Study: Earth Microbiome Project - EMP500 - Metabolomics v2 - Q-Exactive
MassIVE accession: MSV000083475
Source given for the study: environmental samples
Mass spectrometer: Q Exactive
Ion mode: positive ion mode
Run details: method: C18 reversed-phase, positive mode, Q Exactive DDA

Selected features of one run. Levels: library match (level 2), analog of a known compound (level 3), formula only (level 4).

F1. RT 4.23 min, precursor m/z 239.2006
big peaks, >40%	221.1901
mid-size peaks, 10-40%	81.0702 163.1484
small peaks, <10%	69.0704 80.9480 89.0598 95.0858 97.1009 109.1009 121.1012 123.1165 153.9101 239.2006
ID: Likely formula C15H26O2 ([M+H]+, ion C15H27O2+). (p = 0.95).
Assigned peaks: 239.2006: precursor | 221.1901: C15H25O+ | 163.1484: C12H19+ | 123.1165: C9H15+ | 121.1012: C9H13+ | 109.1009: C8H13+ | 97.1009: C7H13+ | 81.0702: C6H9+

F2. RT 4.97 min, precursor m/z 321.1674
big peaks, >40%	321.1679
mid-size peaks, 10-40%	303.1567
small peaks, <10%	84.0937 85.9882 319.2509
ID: Ion formula C16H26NaO5+; adduct and structure open. (p = 0.91).
Assigned peaks: 321.1679: precursor | 303.1567: C16H24NaO4+

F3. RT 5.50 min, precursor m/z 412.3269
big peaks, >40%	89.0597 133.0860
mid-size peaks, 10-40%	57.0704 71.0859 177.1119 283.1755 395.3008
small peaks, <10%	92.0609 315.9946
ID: Likely formula C20H42O7 ([M+NH4]+, ion C20H46NO7+). Likely class: Organooxygen compounds. (p = 0.97).
Assigned peaks: 395.3008: C20H43O7+ | 283.1755: C12H27O7+ | 177.1119: C8H17O4+ | 133.0860: C6H13O3+ | 89.0597: C4H9O2+ | 71.0859: C5H11+ | 57.0704: C4H9+
Candidates for C20H42O7 [M+NH4]+, with the chance of each: CCCCCCCCOCCOCCOCCOCCOCCOCCO (0.47) | CCCCC(CC)COCCOCCOCCOCCOCCOCCO (0.04) | not listed (0.49)

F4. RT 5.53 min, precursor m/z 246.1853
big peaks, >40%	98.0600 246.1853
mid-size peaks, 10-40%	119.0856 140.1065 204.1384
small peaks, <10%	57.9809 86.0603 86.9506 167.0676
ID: Ion formula C16H24NO+; adduct and structure open. (p = 0.99).
Assigned peaks: 246.1853: precursor | 204.1384: C13H18NO+ | 140.1065: C8H14NO+ | 119.0856: C9H11+ | 98.0600: C5H8NO+ | 86.0603: C4H8NO+

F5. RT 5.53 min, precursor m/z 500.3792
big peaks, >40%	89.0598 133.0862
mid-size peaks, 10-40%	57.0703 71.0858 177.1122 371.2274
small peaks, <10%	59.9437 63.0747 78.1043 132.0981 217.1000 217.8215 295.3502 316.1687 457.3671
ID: Likely formula C24H50O9 ([M+NH4]+, ion C24H54NO9+). Likely class: Organooxygen compounds. (p = 0.96).
Assigned peaks: 371.2274: C16H35O9+ | 177.1122: C8H17O4+ | 133.0862: C6H13O3+ | 89.0598: C4H9O2+ | 71.0858: C5H11+ | 57.0703: C4H9+
Candidates for C24H50O9 [M+NH4]+, with the chance of each: CCCCCCCCOCCOCCOCCOCCOCCOCCOCCOCCO (0.30) | CCCCC(CC)COCCOCCOCCOCCOCCOCCOCCOCCO (0.03) | not listed (0.67)

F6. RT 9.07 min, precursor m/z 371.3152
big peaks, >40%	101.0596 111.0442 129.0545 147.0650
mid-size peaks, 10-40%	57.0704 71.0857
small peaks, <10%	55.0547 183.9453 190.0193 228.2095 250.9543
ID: [M+H]+ of Di(2-ethylhexyl) adipate (C22H42O4); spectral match. CCCCC(CC)COC(=O)CCCCC(=O)OCC(CC)CCCC. Class: Lipids and lipid-like molecules / Fatty Acyls.
Assigned peaks: 147.0650: C6H11O4+ | 129.0545: C6H9O3+ | 111.0442: C6H7O2+ | 101.0596: C5H9O2+ | 71.0857: C5H11+ | 57.0704: C4H9+ (piece *CCCC) | 55.0547: C4H7+
